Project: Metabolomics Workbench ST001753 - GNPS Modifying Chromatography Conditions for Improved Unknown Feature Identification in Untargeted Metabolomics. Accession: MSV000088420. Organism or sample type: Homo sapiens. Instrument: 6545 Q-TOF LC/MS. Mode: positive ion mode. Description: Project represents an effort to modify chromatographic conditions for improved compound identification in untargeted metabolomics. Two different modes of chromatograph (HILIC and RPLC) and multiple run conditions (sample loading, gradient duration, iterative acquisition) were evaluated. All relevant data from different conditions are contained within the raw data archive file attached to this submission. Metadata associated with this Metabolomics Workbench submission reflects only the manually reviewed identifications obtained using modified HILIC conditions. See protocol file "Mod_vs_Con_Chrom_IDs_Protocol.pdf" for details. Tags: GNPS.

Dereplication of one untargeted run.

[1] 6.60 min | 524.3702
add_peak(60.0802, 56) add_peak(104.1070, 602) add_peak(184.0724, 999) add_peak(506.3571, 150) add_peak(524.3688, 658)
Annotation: Assigned ions: 506.3571 C26H53NO6P+, 184.0724 C5H15NO4P+, 104.1070 C5H14NO+. Level 3: LPC 18:0 | C26H54NO7P | [M+H]+.

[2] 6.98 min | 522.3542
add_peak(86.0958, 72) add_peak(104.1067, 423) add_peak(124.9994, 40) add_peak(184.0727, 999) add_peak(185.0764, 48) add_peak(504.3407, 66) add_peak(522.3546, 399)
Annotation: Main product ions: 184.0727 C5H15NO4P+, 104.1067 C5H14NO+, 86.0958 C5H12N+. Lipid: LPC 18:1 (C26H52NO7P, [M+H]+).

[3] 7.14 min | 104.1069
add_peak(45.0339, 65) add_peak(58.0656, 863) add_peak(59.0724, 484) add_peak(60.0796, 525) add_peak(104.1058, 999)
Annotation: Fragment formulas: 58.0656 C3H8N+, 45.0339 C2H5O+. The ion is C5H14NO+. May be an in-source fragment. (p = 1.00)

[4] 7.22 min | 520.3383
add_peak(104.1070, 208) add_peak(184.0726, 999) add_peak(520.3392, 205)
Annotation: Fragments: 184.0726 C5H15NO4P+, 104.1070 C5H14NO+. Lipid: LPC 18:2 (C26H50NO7P, [M+H]+).

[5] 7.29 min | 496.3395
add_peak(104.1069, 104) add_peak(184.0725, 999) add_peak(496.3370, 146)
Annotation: Main product ions: 184.0725 C5H15NO4P+, 104.1069 C5H14NO+. [M+H]+ of LPC 16:0, C24H50NO7P (rule-based lipid annotation). The spectrum gives chain length, not branching or attachment site.

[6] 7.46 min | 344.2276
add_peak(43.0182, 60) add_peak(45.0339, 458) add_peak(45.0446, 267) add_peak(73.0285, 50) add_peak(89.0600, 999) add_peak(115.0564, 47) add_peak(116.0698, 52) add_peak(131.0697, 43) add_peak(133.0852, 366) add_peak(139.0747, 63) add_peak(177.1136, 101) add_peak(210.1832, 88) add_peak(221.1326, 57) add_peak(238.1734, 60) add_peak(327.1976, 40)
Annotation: Main product ions: 89.0600 C4H9O2+, 45.0339 C2H5O+. Best structure, with high confidence: heptaethylene glycol, OCCOCCOCCOCCOCCOCCOCCO (C14H30O8, [M+NH4]+). Class: Organooxygen compounds. (p = 0.95).
Ranked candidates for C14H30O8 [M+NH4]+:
- 95% heptaethylene glycol, OCCOCCOCCOCCOCCOCCOCCO
- 5% not listed

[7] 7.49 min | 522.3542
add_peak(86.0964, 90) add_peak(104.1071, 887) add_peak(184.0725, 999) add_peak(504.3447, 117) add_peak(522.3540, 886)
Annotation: Main product ions: 184.0725 C5H15NO4P+, 104.1071 C5H14NO+. [M+H]+ of LPC 18:1, C26H52NO7P (rule-based lipid annotation). Double-bond position and branching are not determined.

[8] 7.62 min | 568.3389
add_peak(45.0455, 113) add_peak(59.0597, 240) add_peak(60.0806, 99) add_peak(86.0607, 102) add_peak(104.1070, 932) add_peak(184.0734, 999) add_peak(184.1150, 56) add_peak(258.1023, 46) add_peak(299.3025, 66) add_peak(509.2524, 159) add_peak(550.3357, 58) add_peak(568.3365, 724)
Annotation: Peaks explained: 184.0734 C5H15NO4P+, 104.1070 C5H14NO+, 86.0607 C4H8NO+, 60.0806 C3H10N+. [M+H]+ of LPC 22:6, C30H50NO7P (rule-based lipid annotation).

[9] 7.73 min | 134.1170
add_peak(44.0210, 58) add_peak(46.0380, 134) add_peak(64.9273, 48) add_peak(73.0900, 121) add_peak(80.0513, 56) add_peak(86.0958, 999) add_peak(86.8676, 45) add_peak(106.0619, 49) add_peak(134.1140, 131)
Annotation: Ion C6H16NO2+, likely [M+H]+ of C6H15NO2; structure open. (p = 0.93)

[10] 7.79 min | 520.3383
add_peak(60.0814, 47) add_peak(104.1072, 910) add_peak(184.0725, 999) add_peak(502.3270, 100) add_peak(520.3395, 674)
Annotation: Assigned ions: 502.3270 C26H49NO6P+, 184.0725 C5H15NO4P+, 104.1072 C5H14NO+. LPC 18:2, C26H50NO7P, [M+H]+; lysophosphatidylcholine by its class-specific fragments.

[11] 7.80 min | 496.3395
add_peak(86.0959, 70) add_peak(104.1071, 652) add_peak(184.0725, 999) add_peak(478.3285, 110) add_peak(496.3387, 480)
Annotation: Assigned ions: 478.3285 C24H49NO6P+, 184.0725 C5H15NO4P+, 104.1071 C5H14NO+, 86.0959 C5H12N+. lysophosphatidylcholine; LPC 16:0; C24H50NO7P; [M+H]+.

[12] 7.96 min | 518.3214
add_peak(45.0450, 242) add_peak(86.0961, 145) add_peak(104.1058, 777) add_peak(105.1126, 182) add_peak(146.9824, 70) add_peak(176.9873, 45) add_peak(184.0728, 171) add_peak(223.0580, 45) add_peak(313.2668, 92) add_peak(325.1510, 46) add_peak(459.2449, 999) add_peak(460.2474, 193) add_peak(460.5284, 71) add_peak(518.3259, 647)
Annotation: Main product ions: 459.2449 C21H41NaO7P+, 104.1058 C5H14NO+, 86.0961 C5H12N+. C24H50NO7P, [M+Na]+: LPC 16:0 or an isomer (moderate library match). Class: lysophosphatidylcholine.

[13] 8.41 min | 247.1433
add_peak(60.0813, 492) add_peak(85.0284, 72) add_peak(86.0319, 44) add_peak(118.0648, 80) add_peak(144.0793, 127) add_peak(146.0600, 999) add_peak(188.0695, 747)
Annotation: Main product ions: 188.0695 C11H10NO2+, 146.0600 C9H8NO+, 118.0648 C8H8N+, 60.0813 C3H10N+. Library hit: Hypaphorine; C14H18N2O2; [M+H]+; C[N+](C)(C)C(Cc1c[nH]c2ccccc12)C(=O)[O-]. Class: Carboxylic acids and derivatives.

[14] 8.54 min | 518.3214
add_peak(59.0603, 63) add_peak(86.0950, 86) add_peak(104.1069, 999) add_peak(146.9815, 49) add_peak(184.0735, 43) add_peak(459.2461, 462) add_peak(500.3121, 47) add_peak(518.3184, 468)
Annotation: Fragments: 459.2461 C21H41NaO7P+, 146.9815 C2H5NaO4P+, 104.1069 C5H14NO+. [M+Na]+ of LPC 16:0, C24H50NO7P; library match, given at the level the spectrum supports.

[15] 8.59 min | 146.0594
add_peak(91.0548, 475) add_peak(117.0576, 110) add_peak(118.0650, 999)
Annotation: Fragments: 118.0650 C8H8N+, 91.0548 C7H7+. The ion is C9H8NO+. (p = 1.00)

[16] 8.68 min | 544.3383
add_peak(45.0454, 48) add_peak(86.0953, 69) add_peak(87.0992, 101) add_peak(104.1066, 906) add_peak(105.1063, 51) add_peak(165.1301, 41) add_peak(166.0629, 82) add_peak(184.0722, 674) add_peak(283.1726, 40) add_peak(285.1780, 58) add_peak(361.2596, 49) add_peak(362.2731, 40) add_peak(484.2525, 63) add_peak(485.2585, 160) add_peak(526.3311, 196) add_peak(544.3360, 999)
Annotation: Fragments: 526.3311 C28H49NO6P+, 184.0722 C5H15NO4P+, 166.0629 C5H13NO3P+, 104.1066 C5H14NO+. LPC 20:4, C28H50NO7P, [M+H]+; lysophosphatidylcholine by its class-specific fragments.

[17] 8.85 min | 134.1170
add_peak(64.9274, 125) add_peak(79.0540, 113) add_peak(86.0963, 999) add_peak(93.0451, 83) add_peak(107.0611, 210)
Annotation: Ion C6H16NO2+, likely [M+H]+ of C6H15NO2; structure open. (p = 0.90)

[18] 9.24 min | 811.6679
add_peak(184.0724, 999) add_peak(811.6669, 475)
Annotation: Level 3: SM 42:3;O2 | C47H91N2O6P | [M+H]+.

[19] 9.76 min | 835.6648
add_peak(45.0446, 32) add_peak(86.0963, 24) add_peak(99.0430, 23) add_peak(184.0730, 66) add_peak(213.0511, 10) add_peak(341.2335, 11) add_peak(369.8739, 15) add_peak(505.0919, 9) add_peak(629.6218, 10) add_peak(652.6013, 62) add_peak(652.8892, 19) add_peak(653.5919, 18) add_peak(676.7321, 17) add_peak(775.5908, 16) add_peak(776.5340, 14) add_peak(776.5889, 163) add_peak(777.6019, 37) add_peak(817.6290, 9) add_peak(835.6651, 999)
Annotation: Fragment formulas: 776.5889 C44H84NNaO6P+, 99.0430 C5H7O2+, 86.0963 C5H12N+. [M+Na]+ of SM 42:2;O2, C47H93N2O6P. (p = 0.91)

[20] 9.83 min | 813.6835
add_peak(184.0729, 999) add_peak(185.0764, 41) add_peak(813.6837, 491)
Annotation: Ion C47H94N2O6P+, likely [M+H]+ of C47H93N2O6P; structure open. (p = 0.97)

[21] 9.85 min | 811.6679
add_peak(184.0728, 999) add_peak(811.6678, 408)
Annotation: [M+H]+ of SM 42:3;O2, C47H91N2O6P. (p = 0.98)

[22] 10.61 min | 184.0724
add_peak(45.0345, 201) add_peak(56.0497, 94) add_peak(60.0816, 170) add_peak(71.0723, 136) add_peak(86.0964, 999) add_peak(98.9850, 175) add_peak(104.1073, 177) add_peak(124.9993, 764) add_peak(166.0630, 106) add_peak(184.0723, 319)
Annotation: Fragment formulas: 166.0630 C5H13NO3P+, 124.9993 C2H6O4P+, 104.1073 C5H14NO+, 86.0964 C5H12N+, 60.0816 C3H10N+, 56.0497 C3H6N+. The ion is C5H15NO4P+. May be an in-source fragment. (p = 1.00)

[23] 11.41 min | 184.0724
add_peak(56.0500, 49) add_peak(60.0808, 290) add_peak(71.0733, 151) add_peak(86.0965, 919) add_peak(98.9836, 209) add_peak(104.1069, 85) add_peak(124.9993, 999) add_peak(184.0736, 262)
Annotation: Peaks explained: 124.9993 C2H6O4P+, 86.0965 C5H12N+, 60.0808 C3H10N+. The ion is C5H15NO4P+. (p = 1.00)

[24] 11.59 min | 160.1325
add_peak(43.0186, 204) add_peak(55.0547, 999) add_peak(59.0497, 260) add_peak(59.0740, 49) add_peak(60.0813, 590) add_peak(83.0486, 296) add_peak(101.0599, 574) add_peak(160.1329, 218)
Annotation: Losses: C3H9N (trimethylamine) to 101.0599. Marker ions: 60.0813 protonated trimethylamine. [M]+, C8H18NO2, C[N+](C)(C)CCCCC(=O)O, 5-Aminovaleric acid betaine [level 2]. (Fatty Acyls)

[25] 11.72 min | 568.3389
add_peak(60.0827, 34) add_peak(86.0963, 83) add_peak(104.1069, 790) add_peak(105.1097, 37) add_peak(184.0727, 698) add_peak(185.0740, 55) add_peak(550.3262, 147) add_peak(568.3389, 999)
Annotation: Main product ions: 550.3262 C30H49NO6P+, 184.0727 C5H15NO4P+, 104.1069 C5H14NO+, 86.0963 C5H12N+. [M+H]+ of LPC 22:6, C30H50NO7P (rule-based lipid annotation).
